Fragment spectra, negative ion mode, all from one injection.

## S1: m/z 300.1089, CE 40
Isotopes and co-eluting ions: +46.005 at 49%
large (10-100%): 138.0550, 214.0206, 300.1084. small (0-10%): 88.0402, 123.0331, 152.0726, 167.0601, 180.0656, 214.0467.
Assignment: Ion C13H18NO7-, likely [M-H]- of C13H19NO7; structure open. Retention 5.3 min.
Assigned peaks: m/z 300.1084 C13H18NO7- precursor; m/z 180.0656 C9H10NO3- (loss of C4H8O4); m/z 138.0550 C7H8NO2- (loss of C6H10O5)
Candidates for C13H19NO7 [M-H]-, with the chance of each: 0.33 CCC1=C(C)C(=O)N(C2OC(CO)C(O)C(O)C2O)C1=O; 0.67 something else

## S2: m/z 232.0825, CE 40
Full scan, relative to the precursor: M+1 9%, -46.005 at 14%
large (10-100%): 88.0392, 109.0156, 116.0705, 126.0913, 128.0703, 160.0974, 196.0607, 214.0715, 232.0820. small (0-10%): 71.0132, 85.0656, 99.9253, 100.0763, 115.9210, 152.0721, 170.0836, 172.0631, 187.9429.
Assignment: The ion is C9H14NO6-. Class: Carboxylic acids and derivatives. Retention 5.3 min.
Assigned peaks: m/z 232.0820 C9H14NO6- precursor; m/z 214.0715 C9H12NO5- (loss of H2O); m/z 196.0607 C9H10NO4- (loss of 2 H2O); m/z 160.0974 C7H14NO3- (loss of C2O3); m/z 128.0703 C6H10NO2- (loss of C3H4O4); m/z 126.0913 C7H12NO- (loss of C2H2O5); m/z 116.0705 C5H10NO2- (loss of C4H4O4); m/z 109.0156 C5H3NO2-•; m/z 100.0763 C5H10NO- (loss of C4H4O5); m/z 88.0392 C3H6NO2- (loss of C6H8O4); m/z 85.0656 C5H9O- (loss of C4H5NO5); m/z 71.0132 C3H3O2- (loss of C6H11NO4)

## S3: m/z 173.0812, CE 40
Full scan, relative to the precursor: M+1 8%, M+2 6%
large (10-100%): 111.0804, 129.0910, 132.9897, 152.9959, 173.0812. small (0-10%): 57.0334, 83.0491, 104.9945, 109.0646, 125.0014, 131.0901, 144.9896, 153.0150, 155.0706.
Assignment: Ion C8H13O4-, likely [M-H]- of C8H14O4; structure open. Class: Fatty Acyls. Retention 5.6 min.
Assigned peaks: m/z 173.0812 C8H13O4- precursor; m/z 129.0910 C7H13O2- (loss of CO2); m/z 111.0804 C7H11O- (loss of CH2O3); m/z 83.0491 C5H7O- (loss of C3H6O3)
Candidates for C8H14O4 [M-H]-, with the chance of each: 0.43 Suberic acid, O=C(O)CCCCCCC(=O)O; 0.57 something else

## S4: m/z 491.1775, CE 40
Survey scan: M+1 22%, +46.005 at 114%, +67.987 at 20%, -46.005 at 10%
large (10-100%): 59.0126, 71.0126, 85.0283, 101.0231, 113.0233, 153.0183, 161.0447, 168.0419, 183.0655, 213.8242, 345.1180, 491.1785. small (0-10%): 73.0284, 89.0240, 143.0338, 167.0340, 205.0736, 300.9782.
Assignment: The ion is C21H31O13-. Retention 5.3 min.
Assigned peaks: m/z 491.1785 C21H31O13- precursor; m/z 345.1180 C15H21O9- (loss of C6H10O4); m/z 183.0655 C9H11O4-; m/z 168.0419 C8H8O4-•; m/z 167.0340 C8H7O4-; m/z 161.0447 C6H9O5-; m/z 153.0183 C7H5O4-; m/z 143.0338 C6H7O4-; m/z 113.0233 C5H5O3-; m/z 101.0231 C4H5O3-; m/z 89.0240 C3H5O3-; m/z 85.0283 C4H5O2-; m/z 73.0284 C3H5O2-; m/z 71.0126 C3H3O2-; m/z 59.0126 C2H3O2-

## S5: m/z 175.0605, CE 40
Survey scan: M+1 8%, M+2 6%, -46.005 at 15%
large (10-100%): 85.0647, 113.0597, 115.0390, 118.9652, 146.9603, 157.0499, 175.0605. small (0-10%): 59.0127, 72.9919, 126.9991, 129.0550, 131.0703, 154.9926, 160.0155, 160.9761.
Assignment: The ion is C7H11O5-. Retention 5.4 min.
Assigned peaks: m/z 175.0605 C7H11O5- precursor; m/z 157.0499 C7H9O4- (loss of H2O); m/z 131.0703 C6H11O3- (loss of CO2); m/z 115.0390 C5H7O3- (loss of C2H4O2); m/z 113.0597 C6H9O2- (loss of CH2O3); m/z 85.0647 C5H9O- (loss of C2H2O4)

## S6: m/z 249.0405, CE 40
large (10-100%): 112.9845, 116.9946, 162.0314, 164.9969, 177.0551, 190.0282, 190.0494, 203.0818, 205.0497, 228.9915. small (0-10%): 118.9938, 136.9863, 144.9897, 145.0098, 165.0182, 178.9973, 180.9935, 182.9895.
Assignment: Ion C12H9O6-, likely [M-H]- of C12H10O6; structure open. Retention 5.3 min.
Assigned peaks: m/z 205.0497 C11H9O4- (loss of CO2); m/z 177.0551 C10H9O3- (loss of C2O3); m/z 165.0182 C8H5O4- (loss of C4H4O2); m/z 162.0314 C9H6O3-•

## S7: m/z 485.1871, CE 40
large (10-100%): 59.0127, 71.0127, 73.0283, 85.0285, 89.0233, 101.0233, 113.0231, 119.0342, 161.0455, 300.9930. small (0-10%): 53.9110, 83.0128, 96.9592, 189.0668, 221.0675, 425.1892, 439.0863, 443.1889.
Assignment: The ion is C19H33O14-. Retention 5.3 min.
Assigned peaks: m/z 119.0342 C4H7O4-; m/z 113.0231 C5H5O3-; m/z 101.0233 C4H5O3-; m/z 89.0233 C3H5O3-; m/z 85.0285 C4H5O2-; m/z 83.0128 C4H3O2-; m/z 73.0283 C3H5O2-; m/z 71.0127 C3H3O2-; m/z 59.0127 C2H3O2-

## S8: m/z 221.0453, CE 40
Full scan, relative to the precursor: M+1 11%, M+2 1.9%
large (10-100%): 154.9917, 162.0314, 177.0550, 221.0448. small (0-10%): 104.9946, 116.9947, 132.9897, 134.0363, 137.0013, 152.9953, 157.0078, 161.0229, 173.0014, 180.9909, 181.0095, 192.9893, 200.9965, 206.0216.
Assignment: Ion C11H9O5-, likely [M-H]- of C11H10O5; structure open. Retention 5.6 min.
Assigned peaks: m/z 221.0448 C11H9O5- precursor; m/z 177.0550 C10H9O3- (loss of CO2); m/z 162.0314 C9H6O3-•

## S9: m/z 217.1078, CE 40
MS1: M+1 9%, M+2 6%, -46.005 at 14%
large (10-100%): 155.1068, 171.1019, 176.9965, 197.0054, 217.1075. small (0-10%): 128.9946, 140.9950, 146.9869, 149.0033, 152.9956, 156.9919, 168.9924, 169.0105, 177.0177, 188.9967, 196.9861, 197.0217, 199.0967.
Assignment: The ion is C10H17O5-. Retention 5.7 min.
Assigned peaks: m/z 217.1075 C10H17O5- precursor; m/z 199.0967 C10H15O4- (loss of H2O); m/z 171.1019 C9H15O3- (loss of CH2O2); m/z 155.1068 C9H15O2- (loss of CH2O3)

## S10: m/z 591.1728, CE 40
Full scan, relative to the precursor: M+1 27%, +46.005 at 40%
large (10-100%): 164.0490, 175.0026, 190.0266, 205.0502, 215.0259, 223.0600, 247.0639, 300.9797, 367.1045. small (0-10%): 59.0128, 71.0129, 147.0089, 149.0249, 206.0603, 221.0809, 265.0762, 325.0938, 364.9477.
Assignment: The ion is C28H31O14-. Class: Cinnamic acids and derivatives. Retention 5.6 min.
Assigned peaks: m/z 223.0600 C11H11O5-; m/z 221.0809 C12H13O4-; m/z 205.0502 C11H9O4-; m/z 190.0266 C10H6O4-•; m/z 71.0129 C3H3O2-; m/z 59.0128 C2H3O2-

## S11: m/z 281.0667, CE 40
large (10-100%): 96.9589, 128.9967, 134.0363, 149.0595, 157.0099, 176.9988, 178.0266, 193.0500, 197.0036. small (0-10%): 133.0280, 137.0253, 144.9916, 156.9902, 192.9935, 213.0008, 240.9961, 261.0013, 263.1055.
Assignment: The ion is C13H13O7-. Retention 5.4 min.
Assigned peaks: m/z 193.0500 C10H9O4- (loss of C3H4O3); m/z 178.0266 C9H6O4-•; m/z 149.0595 C9H9O2- (loss of C4H4O5); m/z 134.0363 C8H6O2-•; m/z 133.0280 C8H5O2- (loss of C5H8O5)

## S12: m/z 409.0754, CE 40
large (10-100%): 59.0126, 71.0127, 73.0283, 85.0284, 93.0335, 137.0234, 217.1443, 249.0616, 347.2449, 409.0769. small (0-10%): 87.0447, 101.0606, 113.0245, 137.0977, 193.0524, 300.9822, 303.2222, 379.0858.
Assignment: The ion is C16H18NaO11-. This ion alone may not settle the call. Retention 5.6 min.
Assigned peaks: m/z 409.0769 C16H18NaO11- precursor; m/z 137.0234 C7H5O3-; m/z 113.0245 C5H5O3-; m/z 101.0606 C5H9O2-; m/z 93.0335 C6H5O-; m/z 87.0447 C4H7O2-; m/z 85.0284 C4H5O2-; m/z 73.0283 C3H5O2-; m/z 71.0127 C3H3O2-; m/z 59.0126 C2H3O2-

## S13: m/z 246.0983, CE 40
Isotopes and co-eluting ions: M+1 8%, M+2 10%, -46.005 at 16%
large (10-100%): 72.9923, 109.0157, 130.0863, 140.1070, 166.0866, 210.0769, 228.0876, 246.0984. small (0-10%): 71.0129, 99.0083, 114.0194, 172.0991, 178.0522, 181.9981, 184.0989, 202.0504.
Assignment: The ion is C10H16NO6-. Class: Carboxylic acids and derivatives. Retention 5.4 min.
Assigned peaks: m/z 246.0984 C10H16NO6- precursor; m/z 166.0866 C9H12NO2- (loss of CH4O4); m/z 140.1070 C8H14NO- (loss of C2H2O5); m/z 130.0863 C6H12NO2- (loss of C4H4O4); m/z 114.0194 C4H4NO3- (loss of C6H12O3); m/z 109.0157 C5H3NO2-•; m/z 72.9923 C2HO3- (loss of C8H15NO3); m/z 71.0129 C3H3O2- (loss of C7H13NO4)

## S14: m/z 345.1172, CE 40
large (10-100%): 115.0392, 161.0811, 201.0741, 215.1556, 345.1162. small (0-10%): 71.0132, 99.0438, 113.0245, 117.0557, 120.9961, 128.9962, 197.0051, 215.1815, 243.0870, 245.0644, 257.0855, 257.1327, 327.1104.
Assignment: The ion is C13H22NaO9-. This ion alone may not settle the call. Retention 5.4 min.
Assigned peaks: m/z 345.1162 C13H22NaO9- precursor; m/z 257.0855 C8H17O9- (loss of C5H5Na); m/z 245.0644 C10H13O7- (loss of C3H9NaO2); m/z 197.0051 C6H6NaO6- (loss of C7H16O3); m/z 161.0811 C7H13O4- (loss of C6H9NaO5); m/z 117.0557 C5H9O3-; m/z 115.0392 C5H7O3-; m/z 113.0245 C5H5O3-; m/z 99.0438 C5H7O2-; m/z 71.0132 C3H3O2-

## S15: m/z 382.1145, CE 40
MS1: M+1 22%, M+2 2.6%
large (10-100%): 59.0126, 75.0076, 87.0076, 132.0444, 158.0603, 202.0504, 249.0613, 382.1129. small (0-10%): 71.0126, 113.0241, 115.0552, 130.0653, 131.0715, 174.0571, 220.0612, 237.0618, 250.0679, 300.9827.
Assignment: Ion C17H20NO9-, likely [M-H]- of C17H21NO9; structure open. Retention 5.4 min.
Assigned peaks: m/z 382.1129 C17H20NO9- precursor; m/z 202.0504 C11H8NO3- (loss of C6H12O6); m/z 158.0603 C10H8NO-; m/z 132.0444 C8H6NO-; m/z 130.0653 C9H8N-; m/z 115.0552 C9H7-; m/z 87.0076 C3H3O3-; m/z 75.0076 C2H3O3-; m/z 71.0126 C3H3O2-; m/z 59.0126 C2H3O2-
Candidates for C17H21NO9 [M-H]-, with the chance of each: 0.09 O=C(O)C(Cc1c[nH]c2ccc(O)cc12)OC1OC(CO)C(O)C(O)C1O (in silico); 0.03 O=C(O)C(CC1C(=O)Nc2ccccc21)OC1OC(CO)C(O)C(O)C1O (in silico); 0.88 something else

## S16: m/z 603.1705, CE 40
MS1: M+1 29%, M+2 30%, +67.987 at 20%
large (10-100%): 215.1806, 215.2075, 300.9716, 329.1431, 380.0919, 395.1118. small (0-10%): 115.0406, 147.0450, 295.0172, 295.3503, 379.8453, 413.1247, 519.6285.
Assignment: Ion C27H32NaO14-, likely [M+Na-2H]- of C27H34O14; structure open. This ion alone may not settle the call. Retention 5.4 min.
Assigned peaks: m/z 395.1118 C22H19O7-; m/z 329.1431 C12H25O10-; m/z 147.0450 C9H7O2-

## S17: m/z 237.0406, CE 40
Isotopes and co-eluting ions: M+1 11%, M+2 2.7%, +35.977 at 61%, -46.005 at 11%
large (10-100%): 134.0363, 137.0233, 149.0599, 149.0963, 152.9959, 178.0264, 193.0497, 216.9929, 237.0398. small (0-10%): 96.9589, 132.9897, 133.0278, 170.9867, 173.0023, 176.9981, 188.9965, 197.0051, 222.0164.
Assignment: The ion is C11H9O6-. Retention 5.6 min.
Assigned peaks: m/z 237.0398 C11H9O6- precursor; m/z 222.0164 C10H6O6-•; m/z 193.0497 C10H9O4- (loss of CO2); m/z 178.0264 C9H6O4-•; m/z 149.0599 C9H9O2- (loss of C2O4); m/z 137.0233 C7H5O3- (loss of C4H4O3); m/z 134.0363 C8H6O2-•; m/z 133.0278 C8H5O2- (loss of C3H4O4)

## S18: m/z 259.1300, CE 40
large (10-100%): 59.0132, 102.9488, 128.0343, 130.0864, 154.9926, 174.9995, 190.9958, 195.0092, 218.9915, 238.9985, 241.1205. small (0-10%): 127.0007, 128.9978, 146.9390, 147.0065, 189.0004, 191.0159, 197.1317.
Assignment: The ion is C11H19N2O5-. Class: Carboxylic acids and derivatives. Retention 5.4 min.
Assigned peaks: m/z 130.0864 C6H12NO2- (loss of C5H7NO3); m/z 128.0343 C5H6NO3- (loss of C6H13NO2); m/z 59.0132 C2H3O2-

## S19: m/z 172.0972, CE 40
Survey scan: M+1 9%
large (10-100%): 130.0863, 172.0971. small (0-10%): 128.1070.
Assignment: Ion C8H14NO3-, likely [M-H]- of C8H15NO3; structure open. Class: Carboxylic acids and derivatives. Retention 5.5 min.
Assigned peaks: m/z 172.0971 C8H14NO3- precursor; m/z 130.0863 C6H12NO2- (loss of C2H2O); m/z 128.1070 C7H14NO- (loss of CO2)
Candidates for C8H15NO3 [M-H]-, with the chance of each: 0.31 N-acetyl-l-leucine, CC(=O)NC(CC(C)C)C(=O)O; 0.07 N-Acetyl-allo-isoleucine, CCC(C)C(NC(C)=O)C(=O)O; 0.04 N-acetyl-d-norleucine, CCCCC(NC(C)=O)C(=O)O; 0.58 something else

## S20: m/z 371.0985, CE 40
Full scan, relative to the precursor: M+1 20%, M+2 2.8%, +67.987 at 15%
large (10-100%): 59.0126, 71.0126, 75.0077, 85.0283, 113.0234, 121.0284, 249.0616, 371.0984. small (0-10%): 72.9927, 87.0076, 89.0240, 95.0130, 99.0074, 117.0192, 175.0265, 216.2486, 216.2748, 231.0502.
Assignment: Neutral formula C16H20O10 ([M-H]-); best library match 6-(3-benzoyloxy-2-hydroxypropoxy)-3,4,5-trihydroxyoxane-2-carboxylic acid, SMILES O=C(OCC(O)COC1OC(C(=O)O)C(O)C(O)C1O)c1ccccc1. No standard was run, so an isomer is possible. Belongs to Organic oxygen compounds / Organooxygen compounds. Retention 5.5 min.
Assigned peaks: m/z 371.0984 C16H19O10- precursor; m/z 231.0502 C9H11O7- (loss of C7H8O3); m/z 121.0284 C7H5O2-; m/z 117.0192 C4H5O4-; m/z 113.0234 C5H5O3-; m/z 99.0074 C4H3O3-; m/z 95.0130 C5H3O2-; m/z 89.0240 C3H5O3-; m/z 87.0076 C3H3O3-; m/z 85.0283 C4H5O2-; m/z 75.0077 C2H3O3-; m/z 72.9927 C2HO3-; m/z 71.0126 C3H3O2-; m/z 59.0126 C2H3O2-

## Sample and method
Species: Triticum aestivum
Acquired on: Thermo Q Exactive HF-X Orbitrap
Preparation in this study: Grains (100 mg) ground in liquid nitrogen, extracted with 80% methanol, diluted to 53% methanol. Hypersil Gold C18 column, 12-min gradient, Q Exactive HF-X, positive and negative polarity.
Material: grain
Extract: 80% methanol
Strain: Zhengmai 7698
Method: negative polarity, C18
Run details: chromatography: Reversed phase; Thermo Hypersil GOLD C18 (100 x 2.1mm, 1.9um)
Project: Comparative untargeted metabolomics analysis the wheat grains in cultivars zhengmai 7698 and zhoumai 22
